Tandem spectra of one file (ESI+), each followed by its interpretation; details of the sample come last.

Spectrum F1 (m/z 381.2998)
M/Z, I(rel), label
55.0546, 5, C4H7+
67.0544, 6, C5H7+
69.0700, 12, C5H9+
81.0699, 13, C6H9+
83.0856, 14, C6H11+
93.0699, 3, C7H9+
95.0856, 20, C7H11+
97.1013, 15, C7H13+
107.0856, 3, C8H11+
109.1012, 12, C8H13+
111.1168, 6, C8H15+
121.1012, 8, C9H13+
123.1169, 5, C9H15+
135.1168, 8, C10H15+
149.1327, 4, C11H17+
247.2422, 5, C18H31+
265.2529, 17, C18H33O+
381.3000, 100, C23H41O4+ precursor
Result: Ion formula C23H41O4+; adduct and structure open. Likely class: Glycerolipids. Estimated probability 1.00. RT = 24.8 min

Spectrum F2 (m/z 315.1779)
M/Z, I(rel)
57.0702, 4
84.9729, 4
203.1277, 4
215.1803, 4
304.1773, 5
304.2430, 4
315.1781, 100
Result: No annotation. RT = 24.9 min

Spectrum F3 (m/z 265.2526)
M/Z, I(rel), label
67.0544, 9, C5H7+
69.0701, 7, C5H9+
81.0700, 24, C6H9+
95.0856, 23, C7H11+
97.1013, 13, C7H13+
107.0852, 7, C8H11+
109.1015, 17, C8H13+
121.1014, 12, C9H13+
125.0786, 7, 
135.1172, 12, C10H15+
137.1327, 8, C10H17+
139.9674, 6, 
141.0562, 6, 
149.1328, 13, C11H17+
247.2428, 20, C18H31+
265.2527, 100, C18H33O+ precursor
Result: Ion formula C18H33O+; adduct and structure open. Likely class: Fatty Acyls. Estimated probability 1.00. RT = 24.9 min

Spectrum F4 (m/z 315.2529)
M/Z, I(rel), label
69.0699, 7, C5H9+
81.0700, 13, C6H9+
83.0855, 11, C6H11+
95.0856, 16, C7H11+
97.1013, 10, C7H13+
107.0855, 8, C8H11+
109.1014, 17, C8H13+
121.1013, 19, C9H13+
123.1169, 15, C9H15+
135.1170, 15, C10H15+
149.1328, 17, C11H17+
205.1953, 39, C15H25+
215.1792, 8, C16H23+
223.2058, 38, C15H27O+
233.1902, 9, C16H25O+
251.2008, 14, C16H27O2+
255.2325, 11, C16H31O2+
301.2376, 100, C17H33O4+
Result: C18H35O4+; most likely C18H34O4 as [M+H]+. No structure assigned. Estimated probability 0.99. RT = 25.0 min

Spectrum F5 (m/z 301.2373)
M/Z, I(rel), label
69.0700, 11, C5H9+
81.0700, 17, C6H9+
83.0856, 16, C6H11+
95.0856, 24, C7H11+
97.1013, 13, C7H13+
107.0856, 12, C8H11+
109.1012, 23, C8H13+
121.1013, 27, C9H13+
123.1169, 17, C9H15+
135.1169, 29, C10H15+
149.1326, 19, C11H17+
205.1953, 54, C15H25+
215.1795, 12, C16H23+
223.2057, 44, C15H27O+
251.2007, 18, C16H27O2+
255.2320, 11, C16H31O2+
287.2222, 12, C16H31O4+
301.2375, 100, C17H33O4+ precursor
Result: Ion formula C17H33O4+; adduct and structure open. Estimated probability 1.00. RT = 25.0 min

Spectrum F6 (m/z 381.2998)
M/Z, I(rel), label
55.0546, 6, C4H7+
67.0544, 8, C5H7+
69.0700, 13, C5H9+
81.0699, 13, C6H9+
83.0855, 16, C6H11+
93.0699, 4, C7H9+
95.0855, 24, C7H11+
97.1013, 13, C7H13+
109.1012, 16, C8H13+
111.1169, 5, C8H15+
121.1013, 11, C9H13+
123.1169, 4, C9H15+
135.1170, 11, C10H15+
149.1327, 5, C11H17+
215.7644, 9, 
247.2421, 5, C18H31+
265.2526, 17, C18H33O+
381.3000, 100, C23H41O4+ precursor
Result: Ion formula C23H41O4+; adduct and structure open. Likely class: Glycerolipids. Estimated probability 1.00. RT = 25.2 min

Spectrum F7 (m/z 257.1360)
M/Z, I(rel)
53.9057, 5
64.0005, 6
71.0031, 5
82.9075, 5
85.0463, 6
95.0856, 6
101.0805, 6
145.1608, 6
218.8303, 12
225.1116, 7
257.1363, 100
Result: Unknown. RT = 25.7 min

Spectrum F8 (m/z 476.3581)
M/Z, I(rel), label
84.9365, 8, 
117.0546, 36, C5H9O3+
159.0654, 10, C7H11O4+
168.1060, 6, 
170.0638, 7, 
226.9123, 7, 
265.2532, 11, C18H33O+
279.1651, 7, 
339.2898, 24, C21H39O3+
358.9033, 7, 
362.3004, 6, 
381.2998, 100, C23H41O4+
384.3501, 6, 
Result: C25H50NO7+; most likely C25H46O7 as [M+NH4]+. No structure assigned. Estimated probability 0.95. RT = 25.8 min.
Ranked candidates for C25H46O7 [M+NH4]+: 9% CCCCCCCCCCCCCCCC(CC(=O)OC(CO)COC(C)=O)OC(C)=O; 91% something else

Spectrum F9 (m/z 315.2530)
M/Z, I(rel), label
81.0699, 24, C6H9+
83.0855, 20, C6H11+
95.0857, 27, C7H11+
97.1014, 14, C7H13+
107.0857, 15, C8H11+
109.1012, 22, C8H13+
121.1013, 29, C9H13+
123.1167, 21, C9H15+
135.1170, 23, C10H15+
149.1326, 24, C11H17+
163.1481, 18, C12H19+
219.2108, 59, C16H27+
237.2216, 43, C16H29O+
247.2058, 12, C17H27O+
265.2166, 22, C17H29O2+
269.2480, 13, C17H33O2+
301.2375, 12, C17H33O4+
315.2531, 100, C18H35O4+ precursor
Result: Ion formula C18H35O4+; adduct and structure open. Estimated probability 1.00. RT = 25.8 min

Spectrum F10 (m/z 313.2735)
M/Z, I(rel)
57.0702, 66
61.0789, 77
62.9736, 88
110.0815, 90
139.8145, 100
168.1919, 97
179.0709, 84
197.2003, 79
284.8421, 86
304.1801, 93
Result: No annotation. RT = 25.8 min

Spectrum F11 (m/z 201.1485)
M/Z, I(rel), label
60.9331, 26, 
81.0697, 35, C6H9+
91.8756, 30, 
95.0856, 33, C7H11+
123.1169, 100, C9H15+
133.1011, 32, C10H13+
137.1323, 32, C10H17+
141.1270, 31, C9H17O+
151.0758, 32, 
161.1398, 27, 
169.1226, 47, C10H17O2+
180.9922, 28, 
201.1474, 72, C11H21O3+ precursor
Result: C11H21O3+; most likely C11H20O3 as [M+H]+. No structure assigned. Estimated probability 0.93. RT = 26.3 min

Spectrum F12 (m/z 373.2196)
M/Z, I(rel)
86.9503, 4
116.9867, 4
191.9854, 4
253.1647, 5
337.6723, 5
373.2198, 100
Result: Unknown. RT = 26.9 min

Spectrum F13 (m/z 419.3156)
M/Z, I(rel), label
57.0702, 11, C4H9+
71.0856, 42, C5H11+
85.1012, 23, C6H13+
127.1483, 6, C9H19+
139.0276, 3, 
149.0235, 100, C8H5O3+
167.0337, 6, C8H7O4+
217.2003, 10, 
Result: Formula only (level 4): ion C26H43O4+; adduct uncertain. RT = 27.3 min

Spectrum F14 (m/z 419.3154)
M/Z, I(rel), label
57.0701, 9, C4H9+
71.0856, 41, C5H11+
85.1012, 28, C6H13+
121.8583, 3, 
127.1483, 4, C9H19+
134.0741, 3, 
149.0235, 100, C8H5O3+
167.0340, 6, C8H7O4+
255.1034, 4, 
Result: Formula only (level 4): ion C26H43O4+; adduct uncertain. RT = 27.6 min

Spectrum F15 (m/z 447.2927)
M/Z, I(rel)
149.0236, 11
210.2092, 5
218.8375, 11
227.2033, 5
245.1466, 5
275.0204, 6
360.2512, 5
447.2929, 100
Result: Unknown. RT = 27.9 min

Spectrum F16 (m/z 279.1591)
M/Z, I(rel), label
57.0702, 4, C4H9+
61.9134, 3, 
149.0235, 100, C8H5O3+
162.8272, 3, 
163.9651, 3, 
216.9807, 13, 
279.1565, 13, C16H23O4+ precursor
Result: C16H23O4+; most likely C16H22O4 as [M+H]+. No structure assigned. Likely class: Benzene and substituted derivatives. Estimated probability 0.97. RT = 28.1 min.
Ranked candidates for C16H22O4 [M+H]+: 30% Dibutyl phthalate, CCCCOC(=O)c1ccccc1C(=O)OCCCC; 14% Diisobutyl phthalate, CC(C)COC(=O)c1ccccc1C(=O)OCC(C)C; 4% MEHP, CCCCC(CC)COC(=O)c1ccccc1C(=O)O; 52% something else

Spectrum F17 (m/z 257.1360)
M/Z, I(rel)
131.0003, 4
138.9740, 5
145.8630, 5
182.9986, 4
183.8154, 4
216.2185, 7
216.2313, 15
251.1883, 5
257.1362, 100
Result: Unassigned. RT = 28.2 min

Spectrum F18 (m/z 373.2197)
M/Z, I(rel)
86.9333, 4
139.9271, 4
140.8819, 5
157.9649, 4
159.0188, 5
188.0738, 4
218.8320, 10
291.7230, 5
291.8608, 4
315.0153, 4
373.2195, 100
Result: No annotation. RT = 28.2 min

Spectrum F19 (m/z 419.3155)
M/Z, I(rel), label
54.0163, 3, 
57.0702, 16, C4H9+
62.9794, 3, 
67.0283, 3, 
71.0856, 46, C5H11+
85.1012, 28, C6H13+
107.9478, 4, 
127.1484, 6, C9H19+
149.0235, 100, C8H5O3+
167.0338, 7, C8H7O4+
205.9318, 4, 
221.2607, 4, 
401.0991, 4, 
Result: Precursor ion composition C26H43O4+; no structure assigned. RT = 28.3 min

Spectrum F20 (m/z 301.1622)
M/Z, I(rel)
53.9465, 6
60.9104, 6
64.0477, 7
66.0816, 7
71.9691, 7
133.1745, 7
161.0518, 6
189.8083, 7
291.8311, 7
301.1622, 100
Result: No annotation. RT = 28.3 min

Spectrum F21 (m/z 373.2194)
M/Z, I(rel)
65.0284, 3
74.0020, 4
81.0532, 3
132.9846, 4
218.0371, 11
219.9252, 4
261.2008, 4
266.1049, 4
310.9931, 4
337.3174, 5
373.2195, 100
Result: Unknown. RT = 28.6 min

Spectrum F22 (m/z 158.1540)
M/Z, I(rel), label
50.0136, 5, 
52.9011, 4, 
102.0914, 20, C5H12NO+
158.1541, 100, C9H20NO+ precursor
Result: C9H20NO+; most likely C9H19NO as [M+H]+. No structure assigned. Estimated probability 0.92. RT = 29.0 min

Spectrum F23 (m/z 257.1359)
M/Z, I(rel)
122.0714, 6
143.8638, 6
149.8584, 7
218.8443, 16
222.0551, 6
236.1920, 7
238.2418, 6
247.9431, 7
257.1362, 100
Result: Not annotated. RT = 29.3 min

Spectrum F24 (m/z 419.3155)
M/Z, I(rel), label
57.0702, 12, C4H9+
71.0856, 41, C5H11+
85.1012, 29, C6H13+
127.1480, 5, C9H19+
149.0235, 100, C8H5O3+
167.0345, 5, C8H7O4+
177.1406, 3, 
217.0790, 9, 
248.1643, 4, 
275.8404, 3, 
338.0588, 3, 
Result: Ion C26H43O4+; neutral C26H42O4, RDBE 6; structure open. RT = 30.0 min

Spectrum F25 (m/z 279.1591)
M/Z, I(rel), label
50.9024, 5, 
104.9439, 6, 
106.0746, 5, 
115.9137, 5, 
116.8621, 5, 
149.0235, 100, C8H5O3+
167.0340, 6, C8H7O4+
176.1222, 6, 
218.1668, 12, C15H22O+•
242.2272, 5, 
279.1570, 11, C16H23O4+ precursor
Result: C16H23O4+; most likely C16H22O4 as [M+H]+. No structure assigned. Likely class: Benzene and substituted derivatives. Estimated probability 0.97. RT = 30.2 min.
Ranked candidates for C16H22O4 [M+H]+: 25% Octyl hydrogen phthalate, CCCCCCCCOC(=O)c1ccccc1C(=O)O; 7% Diisobutyl phthalate, CC(C)COC(=O)c1ccccc1C(=O)OCC(C)C; 6% Dibutyl phthalate, CCCCOC(=O)c1ccccc1C(=O)OCCCC; 4% 2-Methyl butyl propyl phthalate, CCCOC(=O)c1ccccc1C(=O)OCC(C)CC; 58% something else

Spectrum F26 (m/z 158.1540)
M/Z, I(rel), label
52.8990, 3, 
75.9303, 3, 
84.0803, 4, C5H10N+
102.0914, 17, C5H12NO+
114.9907, 4, 
158.1541, 100, C9H20NO+ precursor
Result: C9H20NO+; most likely C9H19NO as [M+H]+. No structure assigned. Estimated probability 0.93. RT = 30.5 min

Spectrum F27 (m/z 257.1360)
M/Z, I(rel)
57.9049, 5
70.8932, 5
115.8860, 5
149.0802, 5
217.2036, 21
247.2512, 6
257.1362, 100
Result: No annotation. RT = 30.8 min

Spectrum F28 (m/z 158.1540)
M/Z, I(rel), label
52.0176, 3, 
102.0914, 14, C5H12NO+
125.9912, 4, 
149.0993, 4, 
158.1541, 100, C9H20NO+ precursor
Result: C9H20NO+; most likely C9H19NO as [M+H]+. No structure assigned. Estimated probability 0.91. RT = 30.9 min

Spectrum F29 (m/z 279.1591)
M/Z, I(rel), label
57.0702, 7, C4H9+
75.8948, 4, 
133.1219, 5, C7H17O2+
149.0235, 100, C8H5O3+
215.8650, 5, 
217.8181, 11, 
231.8473, 5, 
274.9025, 6, 
279.1565, 13, C16H23O4+ precursor
Result: C16H23O4+; most likely C16H22O4 as [M+H]+. No structure assigned. Likely class: Benzene and substituted derivatives. Estimated probability 0.96. RT = 30.9 min.
Ranked candidates for C16H22O4 [M+H]+: 29% Diisobutyl phthalate, CC(C)COC(=O)c1ccccc1C(=O)OCC(C)C; 16% Dibutyl phthalate, CCCCOC(=O)c1ccccc1C(=O)OCCCC; 55% something else

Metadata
Source given for the study: environmental samples
Preparation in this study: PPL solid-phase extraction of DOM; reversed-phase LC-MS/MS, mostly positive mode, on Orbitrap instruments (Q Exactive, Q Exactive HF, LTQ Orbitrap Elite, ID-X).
Material: algae extract 5% in marine DOM
Method: laboratory 24
Extract: PPL solid-phase extraction
Title: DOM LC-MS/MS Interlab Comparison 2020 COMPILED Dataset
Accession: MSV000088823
